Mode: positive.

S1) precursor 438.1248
strong (>30%): 87.0443 [C4H7O2+] 96.0445 [C5H6NO+] 98.0602 [C5H8NO+] 164.0709 [C9H10NO2+] 182.0815 [C9H12NO3+] 402.1038 [C16H20NO11+ loss of 2 H2O] 438.1253 [precursor]
medium (5-30%): 70.0655 [C4H8N+] 81.0338 [C5H5O+] 86.0603 [C4H8NO+] 91.0544 [C7H7+] 93.0700 [C7H9+] 95.0130 [C5H3O2+] 97.0286 [C5H5O2+] 103.0545 [C8H7+] 116.0708 [C5H10NO2+] 121.0650 [C8H9O+] 124.0758 [C7H10NO+] 128.0708 [C6H10NO2+] 136.0761 [C8H10NO+] 141.0184 [C6H5O4+] 152.0711 [C8H10NO2+] 180.0656 [C9H10NO3+] 208.0609 [C10H10NO4+] 226.0716 [C10H12NO5+] 244.0818 [C10H14NO6+ loss of C6H10O7] 262.0927 [C10H16NO7+ loss of C6H8O6] 420.1146 [C16H22NO12+ loss of H2O]
weak (<5%): 71.0132 [C3H3O2+] 85.0287 [C4H5O2+] 113.0234 [C5H5O3+] 140.0344 [C6H6NO3+] 146.0817 [C6H12NO3+] 158.0813 [C7H12NO3+] 304.1022 [C12H18NO8+ loss of C4H6O5] 322.1143 [C12H20NO9+ loss of C4H4O4]
Call: Level 4: C16H24NO13+. Retention 2.5 min.

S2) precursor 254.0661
strong (>30%): 136.0396 [C7H6NO2+ loss of C4H6O4] 180.0295 [C8H6NO4+ loss of C3H6O2] 254.0664 [precursor]
medium (5-30%): 80.0498 [C5H6N+ loss of C6H6O6] 81.0338 [C5H5O+ loss of C6H7NO5] 96.0445 [C5H6NO+ loss of C6H6O5] 97.0286 [C5H5O2+ loss of C6H7NO4] 106.0289 [C6H4NO+ loss of C5H8O5] 106.0654 [C7H8N+ loss of C4H4O6] 108.0446 [C6H6NO+ loss of C5H6O5] 121.0651 [C8H9O+ loss of C3H3NO5] 124.0395 [C6H6NO2+ loss of C5H6O4] 134.0239 [C7H4NO2+ loss of C4H8O4] 134.0604 [C8H8NO+ loss of C3H4O5] 138.0189 [C6H4NO3+ loss of C5H8O3] 146.0605 [C9H8NO+ loss of C2H4O5] 152.0345 [C7H6NO3+ loss of C4H6O3] 162.0552 [C9H8NO2+ loss of C2H4O4] 164.0711 [C9H10NO2+ loss of C2H2O4] 190.0502 [C10H8NO3+ loss of CH2O2 + H2O] 192.0654 [C10H10NO3+ loss of CH2O3] 206.0450 [C10H8NO4+ loss of CH4O2] 208.0607 [C10H10NO4+ loss of CH2O2] 218.0459 [C11H8NO4+ loss of 2 H2O] 236.0559 [C11H10NO5+ loss of H2O]
weak (<5%): 78.0342 84.0446 [C4H6NO+ loss of C7H6O5] 85.0285 95.0606 110.0605 112.0394 122.0239 [C6H4NO2+ loss of C5H8O4] 136.0752 153.0659 164.0347 [C8H6NO3+ loss of C3H6O3] 236.0917
Call: Ion formula C11H12NO6+; adduct and structure open. (p = 0.99). Retention 2.5 min.

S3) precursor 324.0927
strong (>30%): 120.0446 [C7H6NO+] 166.0503 [C8H8NO3+ loss of C3H10O7] 228.0507 [C9H10NO6+ loss of C2H8O4] 288.0714 [C11H14NO8+ loss of 2 H2O] 306.0819 [C11H16NO9+ loss of H2O]
medium (5-30%): 81.0338 [C5H5O+] 84.0447 [C4H6NO+] 88.0396 [C3H6NO2+] 93.0337 [C6H5O+] 96.0445 [C5H6NO+] 97.0286 [C5H5O2+] 102.0552 [C4H8NO2+] 106.0502 [C3H8NO3+] 112.0395 [C5H6NO2+] 122.0602 [C7H8NO+] 130.0502 [C5H8NO3+ loss of C6H10O7] 131.0341 [C5H7O4+ loss of C6H11NO6] 138.0552 [C7H8NO2+ loss of C4H10O8] 141.0184 [C6H5O4+ loss of C5H13NO6] 148.0607 [C5H10NO4+ loss of C6H8O6] 164.0345 [C8H6NO3+ loss of C3H12O7] 180.0661 [C9H10NO3+ loss of C2H8O7] 182.0451 [C8H8NO4+ loss of C3H10O6] 184.0608 [C8H10NO4+ loss of C3H8O6] 200.0559 [C8H10NO5+ loss of C3H8O5] 210.0401 [C9H8NO5+ loss of C2H10O5] 218.0661 [C8H12NO6+ loss of C3H6O4] 226.0715 [C10H12NO5+ loss of CH6O5] 246.0611 [C9H12NO7+ loss of C2H6O3] 260.0765 [C10H14NO7+ loss of CH2O2 + H2O] 324.0932 [precursor]
weak (<5%): 110.0602 [C6H8NO+] 136.0397 [C7H6NO2+ loss of C4H12O8] 154.0500 270.0603 [C11H12NO7+ loss of 3 H2O] 278.0860
Call: Ion formula C11H18NO10+; adduct and structure open. (p = 0.98). Retention 2.6 min.

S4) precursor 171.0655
strong (>30%): 71.0132 [C3H3O2+ loss of C5H8O2] 83.0494 [C5H7O+ loss of C3H4O3] 85.0286 [C4H5O2+ loss of C4H6O2] 97.0650 [C6H9O+ loss of C2H2O3] 171.0655 [precursor]
medium (5-30%): 71.0495 [C4H7O+ loss of C4H4O3] 72.0448 72.0812 79.0545 [C6H7+ loss of C2H4O4] 81.0338 [C5H5O+ loss of C3H6O3] 89.0711 95.0493 [C6H7O+ loss of C2H4O3] 97.0286 [C5H5O2+ loss of C3H6O2] 99.0441 [C5H7O2+ loss of C3H4O2] 111.0442 [C6H7O2+ loss of C2H4O2] 113.0236 [C5H5O3+ loss of C3H6O] 116.9861 125.0600 [C7H9O2+ loss of CH2O2] 134.9966 146.9969 153.0548 [C8H9O3+ loss of H2O]
weak (<5%): 83.0856 86.0965 87.0442 98.9753 107.0491 113.0600 127.0389 128.9860 129.0547 143.0703 143.1180 161.0130
Call: Ion formula C8H11O4+; adduct and structure open. (p = 1.00). Retention 2.8 min.

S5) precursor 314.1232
strong (>30%): 121.0650 [C8H9O+ loss of C6H11NO6]
medium (5-30%): 93.0701 [C7H9+] 96.0445 [C5H6NO+] 107.0493 [C7H7O+] 154.0502 [C7H8NO3+ loss of C7H12O4] 278.1024 [C14H16NO5+ loss of 2 H2O] 296.1128 [C14H18NO6+ loss of H2O] 314.1231 [precursor]
weak (<5%): 91.0544 103.0544 158.0452 176.0555 250.1079
Call: Likely formula C14H19NO7 ([M+H]+, ion C14H20NO7+). (p = 0.82). Retention 2.5 min.

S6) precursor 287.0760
strong (>30%): 83.0495 [C5H7O+] 85.0287 [C4H5O2+] 111.0443 [C6H7O2+ loss of C6H8O6] 113.0236 [C5H5O3+ loss of C7H10O5] 141.0185 [C6H5O4+ loss of C6H10O4]
medium (5-30%): 71.0132 [C3H3O2+] 73.0287 [C3H5O2+] 81.0337 [C5H5O+] 83.0130 [C4H3O2+] 95.0130 [C5H3O2+ loss of C7H12O6] 95.0494 [C6H7O+ loss of C6H8O7] 97.0286 [C5H5O2+ loss of C7H10O6] 101.0235 [C4H5O3+ loss of C8H10O5] 107.0492 [C7H7O+ loss of C5H8O7] 109.0287 [C6H5O2+ loss of C6H10O6] 113.0597 [C6H9O2+ loss of C6H6O6] 121.0286 [C7H5O2+ loss of C5H10O6] 121.0650 [C8H9O+ loss of C4H6O7] 123.0079 123.0442 [C7H7O2+ loss of C5H8O6] 125.0235 [C6H5O3+ loss of C6H10O5] 129.0548 [C6H9O3+ loss of C6H6O5] 137.0236 [C7H5O3+ loss of C5H10O5] 149.0601 [C9H9O2+ loss of C3H6O6] 151.0393 [C8H7O3+ loss of C4H8O5] 157.0500 [C7H9O4+ loss of C5H6O4] 167.0343 [C8H7O4+ loss of C4H8O4] 177.0549 [C10H9O3+ loss of C2H6O5] 179.0345 [C9H7O4+ loss of C3H8O4] 223.0607 [C11H11O5+ loss of CH2O2 + H2O] 225.0399 [C10H9O6+ loss of C2H6O2] 241.0714 [C11H13O6+ loss of CH2O2] 251.0555 [C12H11O6+ loss of 2 H2O] 287.0763 [precursor]
weak (<5%): 146.9971 163.0394 [C9H7O3+ loss of C3H8O5]
Call: Ion formula probably C12H15O8+. (p = 0.78). Retention 2.7 min.

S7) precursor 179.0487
strong (>30%): 76.0219 [C2H6NS+ loss of C3H5NO3] 116.0167 [C4H6NOS+ loss of CH5NO2]
medium (5-30%): 86.9902 [C3H3OS+ loss of C2H8N2O2] 88.9528 91.0544 119.0494 144.0117 [C5H6NO2S+ loss of H2O + NH3] 162.0224 [C5H8NO3S+ loss of NH3] 179.0499 [precursor]
weak (<5%): 88.0218 97.0079 105.0701 106.9633 120.0527 124.9739 125.0028 133.0650 147.0440 161.0387 161.0597
Call: [M+H]+ of C5H10N2O3S. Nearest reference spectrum Cys-gly, OC(=O)CN=C(O)C(N)CS; the fit is partial, so an isomer is as likely. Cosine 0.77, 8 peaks. Retention 2.1 min.

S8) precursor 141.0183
strong (>30%): 85.0287 [C4H5O2+ loss of C2O2] 141.0185 [precursor]
medium (5-30%): 95.0129 [C5H3O2+ loss of CH2O2] 95.0493 97.0286 [C5H5O2+ loss of CO2] 113.0235 [C5H5O3+ loss of CO] 123.0079 123.0443
weak (<5%): 71.0132 71.0495 72.9377 81.0337 81.0701 83.0493 84.9599 90.9479 94.0653 95.0687 95.0857 97.0650 99.0443 112.0757 113.0600 113.9639 116.9721 131.9746
Call: Ion formula C6H5O4+; adduct and structure open. (p = 1.00). Retention 2.8 min.
Possible structures for C6H4O4 [M+H]+ (probability): 3,5-dihydroxycyclohexa-3,5-diene-1,2-dione, O=C1C=C(O)C=C(O)C1=O: 0.18; Plantarone, O=c1cc2oc(c1)OOC2: 0.04; none of these: 0.78

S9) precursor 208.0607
strong (>30%): 121.0650 [C8H9O+ loss of C2HNO3] 134.0602 [C8H8NO+ loss of C2H2O3] 208.0608 [precursor]
medium (5-30%): 84.0446 [C4H6NO+ loss of C6H4O3] 91.0543 [C7H7+ loss of C3H3NO4] 93.0701 [C7H9+ loss of C3HNO4] 95.0129 [C5H3O2+ loss of C5H7NO2] 106.0653 [C7H8N+ loss of C3H2O4] 136.0759 [C8H10NO+ loss of C2O3] 162.0553 [C9H8NO2+ loss of CH2O2] 162.0915 180.0659 [C9H10NO3+ loss of CO] 190.0865 190.1074
weak (<5%): 79.0545 81.0338 88.0759 94.0290 95.0494 96.0446 97.0286 103.0545 105.0007 107.0494 118.0650 119.0493 122.0271 180.1019
Call: Ion formula C10H10NO4+; adduct and structure open. (p = 1.00). Retention 2.8 min.

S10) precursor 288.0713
strong (>30%): 93.0337 [C6H5O+ loss of C5H9NO7] 120.0446 [C7H6NO+ loss of C4H8O7] 166.0503 [C8H8NO3+ loss of C3H6O5]
medium (5-30%): 81.0338 [C5H5O+] 88.0395 [C3H6NO2+] 95.0493 [C6H7O+ loss of C5H7NO7] 97.0286 [C5H5O2+ loss of C6H9NO6] 122.0604 [C7H8NO+ loss of C4H6O7] 131.0340 [C5H7O4+ loss of C6H7NO4] 138.0552 [C7H8NO2+ loss of C4H6O6] 150.0555 [C8H8NO2+ loss of C3H6O6] 164.0345 [C8H6NO3+ loss of C3H8O5] 184.0608 [C8H10NO4+ loss of C3H4O4] 196.0607 [C9H10NO4+ loss of C2H4O4] 226.0718 [C10H12NO5+ loss of CH2O3] 228.0509 [C9H10NO6+ loss of C2H4O2] 246.0609 [C9H12NO7+ loss of C2H2O] 247.0432 288.0706 [precursor]
weak (<5%): 70.0292 84.0446 [C4H6NO+] 92.0495 94.0653 96.0445 [C5H6NO+ loss of C6H8O7] 102.0551 108.0445 110.0602 130.0502 136.0392 152.0346 180.0659 182.0454 194.0452 210.0411 224.0558
Call: Ion formula probably C11H14NO8+. (p = 0.89). Retention 2.6 min.

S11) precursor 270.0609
strong (>30%): 84.0447 [C4H6NO+ loss of C7H6O6] 97.0286 [C5H5O2+ loss of C6H7NO5]
medium (5-30%): 81.0338 [C5H5O+ loss of C6H7NO6] 114.0552 [C5H8NO2+ loss of C6H4O5] 134.0603 [C8H8NO+ loss of C3H4O6] 162.0554 [C9H8NO2+ loss of C2H4O5] 178.0502 [C9H8NO3+ loss of C2H4O4] 180.0658 [C9H10NO3+ loss of C2H2O4] 206.0451 [C10H8NO4+ loss of CH2O2 + H2O] 208.0609 [C10H10NO4+ loss of CH2O3] 224.0558 [C10H10NO5+ loss of CH2O2] 270.0613 [precursor]
weak (<5%): 71.0133 85.0287 91.0545 95.0130 96.0446 106.0653 107.0494 112.0394 122.0602 132.0446 136.0761 137.0597 [C8H9O2+ loss of C3H3NO5] 140.0345 141.0186 142.0501 [C6H8NO3+ loss of C5H4O4] 161.0123 252.0511 [C11H10NO6+ loss of H2O]
Call: Ion formula C11H12NO7+; adduct and structure open. (p = 1.00). Retention 2.8 min.

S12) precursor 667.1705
strong (>30%): 345.0800 [C12H18NaO10+]
medium (5-30%): 229.0687 [C8H14NaO6+] 327.0689 [C12H16NaO9+]
weak (<5%): 139.0004 211.0583 [C8H12NaO5+]
Call: Likely formula C12H18O10 ([2M+Na]+, ion C24H36NaO20+). This ion alone may not settle the call. (p = 0.92). Retention 2.7 min.

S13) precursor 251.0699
strong (>30%): 84.0447 [C4H6NO+ loss of C4H9NO4S] 122.0273 [C3H8NO2S+ loss of C5H7NO3] 130.0501 [C5H8NO3+ loss of C3H7NO2S]
medium (5-30%): 76.0219 [C2H6NS+ loss of C6H9NO5] 105.0007 [C3H5O2S+ loss of C5H10N2O3] 142.0324 [C6H8NOS+ loss of C2H7NO4] 188.0380 [C7H10NO3S+ loss of CH5NO2] 234.0435 [C8H12NO5S+ loss of NH3] 251.0699 [precursor]
weak (<5%): 85.0287 86.9901 [C3H3OS+ loss of C5H12N2O4] 98.9755 102.0551 [C4H8NO2+ loss of C4H7NO3S] 116.9860 134.9968 158.9970 160.9760 177.0074
Call: Putatively gamma-Glutamylcysteine (C8H14N2O5S, [M+H]+): C(=O)(CCC(N)C(=O)O)NC(CS)C(=O)O Stereochemistry is not determined. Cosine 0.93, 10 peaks. Retention 2.5 min.

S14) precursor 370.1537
strong (>30%): 122.0273 [C3H8NO2S+] 208.1007 [C8H18NO3S+ loss of C6H10O5]
medium (5-30%): 76.0219 [C2H6NS+] 85.0287 [C4H5O2+] 97.0286 [C5H5O2+] 105.0007 [C3H5O2S+] 127.0391 [C6H7O3+] 145.0498 [C6H9O4+] 191.0739 [C8H15O3S+ loss of C6H13NO5]
weak (<5%): 86.9901 100.0218 109.0286 146.0271 [C5H8NO2S+] 173.0633 284.0798 370.1560 [precursor]
Call: Likely formula C14H27NO8S ([M+H]+, ion C14H28NO8S+). (p = 0.98). Retention 2.7 min.

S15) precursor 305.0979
strong (>30%): 81.0338 [C5H5O+] 84.0446 [C4H6NO+] 97.0286 [C5H5O2+] 130.0501 [C5H8NO3+ loss of C6H9NO5] 162.0553 [C9H8NO2+ loss of C2H9NO6] 208.0609 [C10H10NO4+ loss of CH7NO4]
medium (5-30%): 85.0286 [C4H5O2+] 95.0128 [C5H3O2+] 96.0446 [C5H6NO+] 102.0551 [C4H8NO2+] 114.0552 [C5H8NO2+ loss of C6H9NO6] 125.0236 [C6H5O3+ loss of C5H12N2O5] 134.0602 [C8H8NO+ loss of C3H9NO7] 136.0760 [C8H10NO+ loss of C3H7NO7] 157.0611 [C6H9N2O3+ loss of C5H8O5] 178.0499 [C9H8NO3+ loss of C2H9NO5] 180.0657 [C9H10NO3+ loss of C2H7NO5] 206.0454 [C10H8NO4+ loss of CH9NO4] 223.0716 [C10H11N2O4+ loss of CH6O4] 224.0560 [C10H10NO5+ loss of CH7NO3] 225.0873 [C10H13N2O4+ loss of CH4O4] 252.0504 [C11H10NO6+ loss of 2 H2O + NH3] 270.0611 [C11H12NO7+ loss of H2O + NH3] 287.0875 [C11H15N2O7+ loss of H2O] 305.0973 [precursor]
weak (<5%): 86.0602 [C4H8NO+] 106.0654 112.0394 126.0554 [C6H8NO2+ loss of C5H9NO6] 142.0501 151.0395 [C8H7O3+ loss of C3H10N2O5] 179.0819 [C9H11N2O2+ loss of C2H6O6] 196.0608 203.0233 242.0666 269.0762
Call: Level 4: C11H16N2O8 | [M+H]+. Retention 2.1 min.

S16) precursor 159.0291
strong (>30%): 85.0287 [C4H5O2+ loss of C2H2O3] 141.0184 [C6H5O4+ loss of H2O]
medium (5-30%): 70.0656 71.0132 [C3H3O2+ loss of C3H4O3] 73.0288 [C3H5O2+ loss of C3H2O3] 75.0444 [C3H7O2+ loss of C3O3] 84.0447 87.0079 [C3H3O3+ loss of C3H4O2] 113.0235 [C5H5O3+ loss of CH2O2] 116.9861 134.9966 159.0292 [precursor]
weak (<5%): 97.0287 98.9756 99.0078 [C4H3O3+ loss of C2H4O2] 112.0758 113.0711 128.9512 129.0187
Call: Ion formula C6H7O5+; adduct and structure open. (p = 1.00). Retention 2.9 min.

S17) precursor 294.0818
strong (>30%): 84.0447 [C4H6NO+] 126.0552 [C6H8NO2+ loss of C4H8O7] 130.0501 [C5H8NO3+ loss of C5H8O6] 142.0502 [C6H8NO3+ loss of C4H8O6] 194.0451 [C9H8NO4+ loss of CH8O5] 230.0663 [C9H12NO6+ loss of CH2O2 + H2O] 248.0769 [C9H14NO7+ loss of CH2O2] 294.0820 [precursor]
medium (5-30%): 85.0287 [C4H5O2+] 96.0446 [C5H6NO+ loss of C5H10O8] 98.0602 [C5H8NO+ loss of C5H8O8] 102.0552 [C4H8NO2+ loss of C6H8O7] 111.0080 [C5H3O3+ loss of C5H13NO6] 112.0395 [C5H6NO2+ loss of C5H10O7] 114.0552 [C5H8NO2+ loss of C5H8O7] 124.0396 [C6H6NO2+ loss of C4H10O7] 128.0345 [C5H6NO3+ loss of C5H10O6] 138.0553 [C7H8NO2+ loss of C3H8O7] 140.0710 [C7H10NO2+ loss of C3H6O7] 144.0658 [C6H10NO3+ loss of C4H6O6] 146.0450 [C5H8NO4+ loss of C5H8O5] 148.0606 [C5H10NO4+ loss of C5H6O5] 152.0345 [C7H6NO3+ loss of C3H10O6] 156.0656 [C7H10NO3+ loss of C3H6O6] 164.0556 [C5H10NO5+ loss of C5H6O4] 166.0502 [C8H8NO3+ loss of C2H8O6] 172.0605 [C7H10NO4+ loss of C3H6O5] 184.0608 [C8H10NO4+ loss of C2H6O5] 190.0714 [C7H12NO5+ loss of C3H4O4] 202.0714 [C8H12NO5+ loss of C2H4O4] 212.0557 [C9H10NO5+ loss of CH6O4] 240.0509 [C10H10NO6+ loss of 3 H2O] 258.0610 [C10H12NO7+ loss of 2 H2O] 276.0718 [C10H14NO8+ loss of H2O]
weak (<5%): 73.0289 [C3H5O2+] 170.0453 [C7H8NO4+ loss of C3H8O5]
Call: Ion C10H16NO9+; neutral C10H15NO9, RDBE 4; structure open. Retention 2.7 min.

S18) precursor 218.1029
strong (>30%): 126.0916 [C7H12NO+ loss of C2H4O4] 154.0866 [C8H12NO2+ loss of CH2O2 + H2O] 172.0972 [C8H14NO3+ loss of CH2O2] 218.1025 [precursor]
medium (5-30%): 82.0654 [C5H8N+ loss of C4H8O5] 84.0811 [C5H10N+ loss of C4H6O5] 128.0708 [C6H10NO2+ loss of C3H6O3] 200.0918 [C9H14NO4+ loss of H2O] 200.1284
weak (<5%): 72.0811 83.0495 84.0446 85.0288 95.0493 109.0649 128.0347 172.0751 176.0708 182.0815 [C9H12NO3+ loss of 2 H2O] 190.0871 200.0714
Call: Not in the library, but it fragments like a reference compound (CC(NC(C(=O)O)C(C)O)C(=O)O) offset by +26.0157 = +C2H2. (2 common, 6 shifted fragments) Ion C9H16NO5+, neutral C9H15NO5. Most simply C2H2 more (two carbons and a double bond), position undetermined. Treat the relationship as a lead only. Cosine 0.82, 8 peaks. Retention 2.2 min.

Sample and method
Source: Solanum lycopersicum
Mass spectrometer: Q Exactive
Study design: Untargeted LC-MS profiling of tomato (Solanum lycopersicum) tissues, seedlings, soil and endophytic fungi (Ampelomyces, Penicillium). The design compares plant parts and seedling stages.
This injection: material: Core; method: Scherzo column, positive ESI, Q Exactive; extract: methanol-water (1:1)
Study: Tomato Endophyte Positive Mode
